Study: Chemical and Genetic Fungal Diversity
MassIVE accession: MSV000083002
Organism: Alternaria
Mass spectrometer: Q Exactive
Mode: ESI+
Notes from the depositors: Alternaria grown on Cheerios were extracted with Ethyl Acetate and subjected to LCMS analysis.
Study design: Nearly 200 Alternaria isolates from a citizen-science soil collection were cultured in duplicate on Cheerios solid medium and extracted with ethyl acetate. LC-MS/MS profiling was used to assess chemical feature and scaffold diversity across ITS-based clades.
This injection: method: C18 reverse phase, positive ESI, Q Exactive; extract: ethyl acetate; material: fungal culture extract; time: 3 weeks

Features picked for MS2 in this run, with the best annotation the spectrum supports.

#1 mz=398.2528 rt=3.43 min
132.0653(55) "C5H10NO3+", 145.1009(78) "C11H13+", 147.1165(31) "C11H15+", 156.0652(26) "C7H10NO3+", 159.1165(56) "C12H15+", 161.1321(24) "C12H17+", 187.1479(26) "C14H19+", 189.1271(43) "C13H17O+", 213.1633(33) "C16H21+", 231.1739(100) "C16H23O+", 249.1845(40) "C16H25O2+", 366.0962(40), 380.2423(52) "C21H34NO5+ (loss of H2O)", 398.2537(59) "C21H36NO6+ (precursor)"
Call: The ion is C21H36NO6+.

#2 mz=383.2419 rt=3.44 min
107.0854(46) "C8H11+", 109.1010(64) "C8H13+", 121.1009(55), 123.0438(100) "C7H7O2+", 133.0646(73) "C9H9O+", 149.0595(57) "C9H9O2+", 161.0594(47) "C10H9O2+", 189.0906(48) "C12H13O2+", 189.1635(56) "C14H21+", 195.0991(75), 201.0906(83) "C13H13O2+", 329.2102(80) "C21H29O3+ (loss of 3 H2O)", 343.1505(54), 365.1388(53)
Call: C21H35O6+; most likely C21H34O6 as [M+H]+. No structure assigned.

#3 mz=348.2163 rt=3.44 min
135.1041(2) "C9H13N+•", 146.0961(2) "C10H12N+", 160.1118(2) "C11H14N+", 161.1196(12) "C11H15N+•", 174.1271(2) "C12H16N+", 202.1587(3) "C14H20N+", 206.1174(2) "C12H16NO2+", 217.1822(2) "C15H23N+•", 292.1540(2) "C16H22NO4+ (loss of C4H8)", 302.2106(2) "C19H28NO2+ (loss of CH2O2)", 329.2506(7), 330.2111(2), 330.2581(1), 348.2162(100) "C20H30NO4+ (precursor)"
Call: The ion is C20H30NO4+.

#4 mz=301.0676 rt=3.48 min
243.0646(5) "C14H11O4+ (loss of H3NaO2)", 257.0779(100) "C13H14NaO4+ (loss of CO2)", 258.0815(9), 265.0474(9), 283.0572(53) "C14H12NaO5+ (loss of H2O)", 284.0607(6), 301.0674(78) "C14H14NaO6+ (precursor)"
Call: C14H14NaO6+; most likely C14H14O6 as [M+Na]+. No structure assigned.
Ranked candidates for C14H14O6 [M+Na]+: Alternarienonic acid, COc1cc(O)c(C(=O)O)c(C2=C(C)CC(O)C2=O)c1, p=0.12 | COc1cc(O)c2c(c1)C(C(=O)O)=C(C)CC(O)C2=O, p=0.03 | none of these, p=0.85

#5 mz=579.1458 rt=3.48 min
257.0779(46) "C13H14NaO4+", 283.0571(19) "C14H12NaO5+", 301.0674(100) "C14H14NaO6+", 302.0708(9)
Call: The ion is C28H28NaO12+.

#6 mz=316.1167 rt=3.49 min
120.0441(15) "C7H6NO+", 132.0441(6) "C8H6NO+", 133.0645(4) "C9H9O+", 138.0547(14) "C7H8NO2+", 149.0594(23) "C9H9O2+", 150.0546(100) "C8H8NO2+", 151.0578(4), 179.0698(8) "C10H11O3+", 297.0745(9), 316.1168(15) "C17H18NO5+ (precursor)"
Call: Best formula C17H17NO5 as [M+H]+; not identified further.

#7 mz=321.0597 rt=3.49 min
140.0703(5), 203.0699(7) "C12H11O3+", 231.0647(97) "C13H11O4+ (loss of C2H2O4)", 232.0682(8), 257.0439(37) "C14H9O5+ (loss of CH2O2 + H2O)", 259.0595(13) "C14H11O5+ (loss of CH2O3)", 275.0546(5) "C14H11O6+ (loss of CH2O2)", 277.0693(8) "C14H13O6+ (loss of CO2)", 303.0491(100) "C15H11O7+ (loss of H2O)", 304.0527(8)
Call: C15H13O8+; most likely C15H12O8 as [M+H]+. No structure assigned. Class: Benzene and substituted derivatives.
Ranked candidates for C15H12O8 [M+H]+: alternarian acid, COc1cc(O)c(C(=O)O)c(-c2c(C)cc(C(=O)O)oc2=O)c1, p=0.30 | Alternatain B, COc1cc(O)c(C(=O)O)c(-c2cc(=O)oc(C(=O)O)c2C)c1, p=0.07 | COc1cc(O)c(C(=O)O)c(-c2c(C)cc(=O)oc2C(=O)O)c1, p=0.04 | COc1cc(O)cc(-c2c(C)cc(C(=O)O)oc2=O)c1C(=O)O, p=0.04 | COc1cc(O)c2c(=O)oc(C(=O)O)c(C(C)=CC(=O)O)c2c1, p=0.03 | none of these, p=0.52

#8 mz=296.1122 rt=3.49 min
86.0963(15), 135.0439(6) "C8H7O2+", 189.0906(6) "C12H13O2+", 193.0128(7) "C9H5O5+", 211.0232(6) "C9H7O6+ (loss of C5H11N)", 217.0855(63) "C13H13O3+ (loss of CH5NO3)", 233.0803(9) "C13H13O4+ (loss of CH5NO2)", 235.0956(15) "C13H15O4+ (loss of CH3NO2)", 237.0903(8), 243.0647(18) "C14H11O4+ (loss of 2 H2O + NH3)", 250.1070(37) "C13H16NO4+ (loss of CH2O2)", 261.0753(100) "C14H13O5+ (loss of H2O + NH3)", 262.0787(9), 278.1041(13)
Call: The ion is C14H18NO6+.

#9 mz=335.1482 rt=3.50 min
87.0439(66) "C4H7O2+", 99.0438(26) "C5H7O2+", 115.0387(22) "C5H7O3+", 157.1008(42) "C12H13+", 159.0800(19) "C11H11O+", 211.1112(63) "C15H15O+", 225.1268(19) "C16H17O+", 229.0856(18) "C14H13O3+", 239.1061(100) "C16H15O2+ (loss of C2H8O4)", 253.1217(56) "C17H17O2+ (loss of CH6O4)", 257.1165(22) "C16H17O3+ (loss of C2H6O3)", 271.1322(89) "C17H19O3+ (loss of CH2O2 + H2O)", 281.1164(38) "C18H17O3+ (loss of 3 H2O)", 299.1272(39) "C18H19O4+ (loss of 2 H2O)"
Call: The ion is C18H23O6+.

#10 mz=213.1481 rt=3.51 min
57.0701(26) "C4H9+", 69.0698(100) "C5H9+", 79.0541(19) "C6H7+", 81.0697(91) "C6H9+", 97.0646(46) "C6H9O+", 99.0802(72) "C6H11O+", 140.0340(25), 149.1322(17) "C11H17+ (loss of CH2O2 + H2O)", 159.1165(16) "C12H15+ (loss of 3 H2O)", 172.0964(49), 177.1271(29) "C12H17O+ (loss of 2 H2O)", 195.1377(48) "C12H19O2+ (loss of H2O)", 196.0965(24), 213.1472(51) "C12H21O3+ (precursor)"
Call: The ion is C12H21O3+.

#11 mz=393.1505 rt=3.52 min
125.0207(28) "C4H6NaO3+", 168.1017(7), 273.1092(100) "C14H18NaO4+", 274.1126(10), 302.1375(7), 357.1298(68), 358.1332(10), 375.1397(29) "C18H24NaO7+ (loss of H2O)", 393.1505(67) "C18H26NaO8+ (precursor)"
Call: C18H26NaO8+; most likely C18H26O8 as [M+Na]+. No structure assigned.

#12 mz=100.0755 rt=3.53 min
55.0545(37) "C4H7+ (loss of CH3NO)", 57.0701(34) "C4H9+ (loss of HNCO)", 58.0289(2) "C2H4NO+ (loss of C3H6)", 72.0807(3) "C4H10N+ (loss of CO)", 83.0490(34) "C5H7O+ (loss of NH3)", 100.0755(100) "C5H10NO+ (precursor)"
Call: The ion is C5H10NO+.

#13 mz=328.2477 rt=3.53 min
81.0698(5) "C6H9+", 93.0697(4) "C7H9+", 95.0854(4) "C7H11+", 100.1119(16) "C6H14N+", 109.1010(4) "C8H13+", 121.1009(4), 154.1223(11) "C9H16NO+", 156.1380(21) "C9H18NO+", 172.1329(18) "C9H18NO2+", 184.1329(4) "C10H18NO2+", 254.2109(14) "C15H28NO2+ (loss of C3H6O2)", 268.0091(5), 310.2367(5) "C18H32NO3+ (loss of H2O)", 328.2473(100) "C18H34NO4+ (precursor)"
Call: The ion is C18H34NO4+.

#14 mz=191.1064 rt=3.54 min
91.0540(8) "C7H7+", 105.0697(7) "C8H9+ (loss of C4H6O2)", 117.0696(8) "C9H9+ (loss of C3H6O2)", 121.0645(11) "C8H9O+ (loss of C4H6O)", 131.0853(61) "C10H11+ (loss of C2H4O2)", 145.1009(87) "C11H13+ (loss of CH2O2)", 146.1045(6), 149.0959(10) "C10H13O+ (loss of C2H2O)", 151.0386(9), 163.0750(5) "C10H11O2+ (loss of C2H4)", 163.1119(6) "C11H15O+ (loss of CO)", 173.0958(27) "C12H13O+ (loss of H2O)", 174.0545(12), 191.1062(100) "C12H15O2+ (precursor)"
Call: The ion is C12H15O2+.

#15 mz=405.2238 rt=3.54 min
202.0861(4), 234.1233(4), 247.1664(28) "C14H24NaO2+", 265.1770(5) "C14H26NaO3+", 387.2134(89) "C21H32NaO5+ (loss of H2O)", 388.1013(13), 388.2167(14), 405.2242(100) "C21H34NaO6+ (precursor)"
Call: C21H34NaO6+; most likely C21H34O6 as [M+Na]+. No structure assigned. Class: Prenol lipids.

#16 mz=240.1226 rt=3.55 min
82.0650(8) "C5H8N+", 134.0962(7) "C9H12N+", 148.1117(19) "C10H14N+ (loss of C2H4O4)", 153.0907(11) "C9H13O2+ (loss of C3H5NO2)", 166.1223(71) "C10H16NO+ (loss of C2H2O3)", 167.0256(7), 169.0047(23), 181.0857(6) "C10H13O3+ (loss of C2H5NO)", 194.1173(15) "C11H16NO2+ (loss of CH2O2)", 198.1122(100) "C10H16NO3+ (loss of C2H2O)", 199.1154(20), 211.1112(7), 212.1279(80) "C11H18NO3+ (loss of CO)", 240.1241(17) "C12H18NO4+ (precursor)"
Call: The ion is C12H18NO4+.

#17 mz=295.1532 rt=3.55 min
93.0697(10) "C7H9+", 107.0489(12) "C7H7O+", 109.0646(62) "C7H9O+", 121.0645(100) "C8H9O+", 137.0595(83) "C8H9O2+", 147.0801(11) "C10H11O+", 149.0594(42) "C9H9O2+", 163.0750(15) "C10H11O2+", 167.0700(18) "C9H11O3+", 175.0750(16) "C11H11O2+", 241.1218(26) "C16H17O2+ (loss of 3 H2O)", 259.1324(36) "C16H19O3+ (loss of 2 H2O)", 277.1427(16) "C16H21O4+ (loss of H2O)", 295.1529(78) "C16H23O5+ (precursor)"
Call: C16H23O5+; most likely C16H22O5 as [M+H]+. No structure assigned.

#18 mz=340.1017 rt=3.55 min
157.0645(12) "C11H9O+", 168.1016(8) "C9H14NO2+", 219.0647(47) "C12H11O4+", 243.0647(16) "C14H11O4+ (loss of CH7NO4)", 261.0752(100) "C14H13O5+ (loss of CH5NO3)", 262.0797(9), 263.0544(32) "C13H11O6+ (loss of C2H7NO2)", 269.0438(16) "C15H9O5+ (loss of H9NO3)", 295.1646(9), 305.0648(69) "C15H13O7+ (loss of H2O + NH3)", 313.1752(10), 322.1066(11), 323.0757(11) "C15H15O8+ (loss of NH3)", 323.1594(10)
Call: C15H18NO8+; most likely C15H14O8 as [M+NH4]+. No structure assigned.
Ranked candidates for C15H14O8 [M+NH4]+: COc1cc(O)c(C(=O)O)c(C2=CC(=O)OC2(C)CC(=O)O)c1, p=0.30 | COc1cc(O)c2c(c1)C1(CC(=O)O)OC(=O)CC1(C)OC2=O, p=0.16 | COc1cc(O)c2c(c1)C(=CC(=O)O)C(C)(CC(=O)O)OC2=O, p=0.14 | COc1cc(O)c2c(c1)C1(CC(=O)OC1(C)CC(=O)O)OC2=O, p=0.06 | none of these, p=0.34

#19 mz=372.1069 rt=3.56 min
114.0547(12) "C5H8NO2+", 271.0597(6) "C15H11O5+", 283.0598(4) "C16H11O5+ (loss of C3H7NO2)", 285.0749(3) "C16H13O5+ (loss of C3H5NO2)", 295.0593(17) "C17H11O5+ (loss of C2H7NO2)", 299.0908(6) "C17H15O5+ (loss of C2H3NO2)", 309.0750(26) "C18H13O5+ (loss of CH5NO2)", 311.0905(31) "C18H15O5+ (loss of CH3NO2)", 312.0937(4), 326.1014(30) "C18H16NO5+ (loss of CH2O2)", 327.0864(8) "C18H15O6+ (loss of CH3NO)", 337.0698(13) "C19H13O6+ (loss of H2O + NH3)", 355.0803(7) "C19H15O7+ (loss of NH3)", 372.1068(100) "C19H18NO7+ (precursor)"
Call: The ion is C19H18NO7+.

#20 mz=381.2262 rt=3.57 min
81.0698(36) "C6H9+", 109.1010(65) "C8H13+", 123.0438(42) "C7H7O2+", 145.1010(61) "C11H13+", 187.1480(50) "C14H19+", 205.1583(39) "C14H21O+", 234.1233(89), 259.1325(52), 291.1561(29), 309.1841(30) "C21H25O2+ (loss of H8O4)", 321.0919(45), 327.1946(100) "C21H27O3+ (loss of 3 H2O)", 345.2052(88) "C21H29O4+ (loss of 2 H2O)", 363.2165(60) "C21H31O5+ (loss of H2O)"
Call: C21H33O6+; most likely C21H32O6 as [M+H]+. No structure assigned.

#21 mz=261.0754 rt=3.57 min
187.0750(14) "C12H11O2+ (loss of C2H2O3)", 189.0906(6) "C12H13O2+ (loss of C2O3)", 199.0750(7) "C13H11O2+ (loss of CH2O3)", 215.0698(22) "C13H11O3+ (loss of CH2O2)", 217.0855(100) "C13H13O3+ (loss of CO2)", 218.0889(7), 233.0803(34) "C13H13O4+ (loss of CO)", 243.0646(37) "C14H11O4+ (loss of H2O)", 261.0750(83) "C14H13O5+ (precursor)"
Call: The ion is C14H13O5+.

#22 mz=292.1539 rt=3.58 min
86.0963(9) "C5H12N+", 133.0646(9) "C9H9O+", 190.0859(18) "C11H12NO2+", 246.1484(100) "C15H20NO2+ (loss of CH2O2)", 247.1517(10), 257.0804(10), 274.1432(5) "C16H20NO3+ (loss of H2O)", 292.1536(7) "C16H22NO4+ (precursor)"
Call: C16H22NO4+; most likely C16H21NO4 as [M+H]+. No structure assigned. Class: Carboxylic acids and derivatives.

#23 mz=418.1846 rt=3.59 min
147.0439(7) "C9H7O2+", 149.0594(11) "C9H9O2+", 165.0544(13) "C9H9O3+", 189.0907(5) "C12H13O2+", 209.1282(12), 237.1232(8), 253.0855(37) "C16H13O3+", 295.0960(8), 313.1064(100) "C18H17O5+", 314.1098(13), 315.1698(5), 323.1269(17) "C20H19O4+ (loss of C2H9NO3)", 341.1001(6), 341.1379(10) "C20H21O5+ (loss of C2H7NO2)"
Call: C22H28NO7+; most likely C22H24O7 as [M+NH4]+. No structure assigned.

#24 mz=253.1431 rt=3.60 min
119.0854(81) "C9H11+", 133.1010(47) "C10H13+", 145.1009(35) "C11H13+", 157.1009(44) "C12H13+ (loss of C2H8O4)", 159.1165(30) "C12H15+ (loss of C2H6O4)", 161.0958(100) "C11H13O+ (loss of C3H8O3)", 171.1165(42) "C13H15+ (loss of CH6O4)", 175.1114(50) "C12H15O+ (loss of C2H6O3)", 177.1271(52) "C12H17O+ (loss of C2H4O3)", 179.1063(63) "C11H15O2+ (loss of C3H6O2)", 189.1271(38) "C13H17O+ (loss of CH2O2 + H2O)", 199.1115(22) "C14H15O+ (loss of 3 H2O)", 217.1219(65) "C14H17O2+ (loss of 2 H2O)", 235.1320(66) "C14H19O3+ (loss of H2O)"
Call: The ion is C14H21O4+.

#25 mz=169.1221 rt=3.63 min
67.0542(8) "C5H7+", 81.0697(11) "C6H9+ (loss of C4H8O2)", 91.0541(12) "C7H7+ (loss of C3H10O2)", 93.0697(8) "C7H9+ (loss of C3H8O2)", 105.0697(16) "C8H9+ (loss of C2H8O2)", 107.0853(27) "C8H11+ (loss of C2H6O2)", 109.1010(53) "C8H13+ (loss of C2H4O2)", 123.1166(9) "C9H15+ (loss of CH2O2)", 133.1009(100) "C10H13+ (loss of 2 H2O)", 134.1043(9), 141.0099(6), 151.1115(58) "C10H15O+ (loss of H2O)", 152.1151(4), 169.1219(8) "C10H17O2+ (precursor)"
Call: The ion is C10H17O2+. Class: Lactones.

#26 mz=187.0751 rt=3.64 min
57.0701(5), 102.0911(4), 131.0853(17) "C10H11+ (loss of C2O2)", 141.0696(7) "C11H9+ (loss of CH2O2)", 144.0567(25) "C10H8O+•", 145.0645(100) "C10H9O+ (loss of C2H2O)", 146.0595(7), 146.0683(6), 159.0800(57) "C11H11O+ (loss of CO)", 160.0837(5), 169.0641(5) "C12H9O+ (loss of H2O)", 169.0760(4), 187.0749(83) "C12H11O2+ (precursor)"
Call: The ion is C12H11O2+.

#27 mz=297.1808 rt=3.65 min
82.0649(5) "C5H8N+", 100.0755(26) "C5H10NO+", 101.0595(6) "C5H9O2+", 138.1274(4) "C9H16N+", 166.0858(18) "C9H12NO2+", 180.1015(10) "C10H14NO2+", 184.0963(6) "C9H14NO3+", 234.1482(8) "C14H20NO2+ (loss of CH5NO2)", 237.1592(14) "C13H21N2O2+ (loss of C2H4O2)", 240.1098(4) "C11H16N2O4+•", 252.1587(10) "C14H22NO3+ (loss of CH3NO)", 269.1852(8) "C14H25N2O3+ (loss of CO)", 279.1700(12) "C15H23N2O3+ (loss of H2O)", 297.1805(100) "C15H25N2O4+ (precursor)"
Call: Precursor ion composition C15H25N2O4+; no structure assigned.

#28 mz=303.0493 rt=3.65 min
113.0594(7), 146.0960(7), 203.0698(8) "C12H11O3+ (loss of C3O4)", 231.0646(100) "C13H11O4+ (loss of C2O3)", 232.0679(9), 257.0439(35) "C14H9O5+ (loss of CH2O2)", 259.0594(7) "C14H11O5+ (loss of CO2)", 275.0544(10) "C14H11O6+ (loss of CO)", 284.1637(7), 303.0491(71) "C15H11O7+ (precursor)"
Call: The ion is C15H11O7+.

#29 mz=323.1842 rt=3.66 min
81.0697(20) "C6H9+", 95.0490(35) "C6H7O+", 107.0489(28) "C7H7O+", 109.0646(64) "C7H9O+", 135.0802(21) "C9H11O+", 137.0595(81) "C8H9O2+", 219.0646(26), 222.1120(20), 235.1321(20) "C14H19O3+ (loss of C4H8O2)", 261.0752(31), 278.0836(35), 287.1633(17) "C18H23O3+ (loss of 2 H2O)", 305.1731(28), 323.1835(100) "C18H27O5+ (precursor)"
Call: The ion is C18H27O5+.

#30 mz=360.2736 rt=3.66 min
81.0698(6) "C6H9+", 83.0854(5) "C6H11+", 87.0439(5) "C4H7O2+", 135.0439(6) "C8H7O2+", 154.1223(11) "C9H16NO+", 171.1376(27) "C10H19O2+", 172.1323(12) "C9H18NO2+", 254.2109(61) "C15H28NO2+", 255.2142(6), 300.0397(8), 328.2473(10) "C18H34NO4+ (loss of CH4O)", 342.2629(100) "C19H36NO4+ (loss of H2O)", 343.1503(10), 343.2660(11)
Call: C19H38NO5+; most likely C19H37NO5 as [M+H]+. No structure assigned.

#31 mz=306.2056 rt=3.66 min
81.0698(6) "C6H9+", 97.0647(6) "C6H9O+", 109.0646(8) "C7H9O+", 113.0594(6) "C6H9O2+", 133.1009(9) "C10H13+", 135.0439(6) "C8H7O2+", 137.0595(11) "C8H9O2+", 139.0751(14) "C8H11O2+", 146.0596(7) "C9H8NO+", 157.0857(6) "C8H13O3+", 162.0908(9) "C10H12NO+", 288.1952(100) "C18H26NO2+ (loss of H2O)", 289.1989(8), 306.2056(91) "C18H28NO3+ (precursor)"
Call: The ion is C18H28NO3+.

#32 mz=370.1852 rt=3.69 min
157.1009(34) "C12H13+", 159.0801(30) "C11H11O+", 173.0958(54) "C12H13O+", 191.1063(26) "C12H15O2+", 201.0908(25) "C13H13O2+", 253.1219(48) "C17H17O2+", 271.1321(23) "C17H19O3+ (loss of CH9NO4)", 289.1428(35) "C17H21O4+ (loss of CH7NO3)", 299.1271(29) "C18H19O4+ (loss of H9NO3)", 302.1742(56), 317.1377(100) "C18H21O5+ (loss of 2 H2O + NH3)", 320.1847(33), 335.1481(43) "C18H23O6+ (loss of H2O + NH3)", 352.2115(45)
Call: C18H28NO7+; most likely C18H24O7 as [M+NH4]+. No structure assigned.

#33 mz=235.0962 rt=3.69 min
119.0853(6) "C9H11+", 135.0439(6) "C8H7O2+", 161.0958(21) "C11H13O+ (loss of C2H2O3)", 174.0672(9), 175.0750(32) "C11H11O2+ (loss of C2H4O2)", 175.1109(7), 185.0594(17) "C12H9O2+ (loss of CH6O2)", 189.0904(34) "C12H13O2+ (loss of CH2O2)", 191.0699(47) "C11H11O3+ (loss of C2H4O)", 217.0491(9), 217.0854(100) "C13H13O3+ (loss of H2O)", 217.1216(12), 218.0892(7), 235.0957(99) "C13H15O4+ (precursor)"
Call: C13H15O4+; most likely C13H14O4 as [M+H]+. No structure assigned.
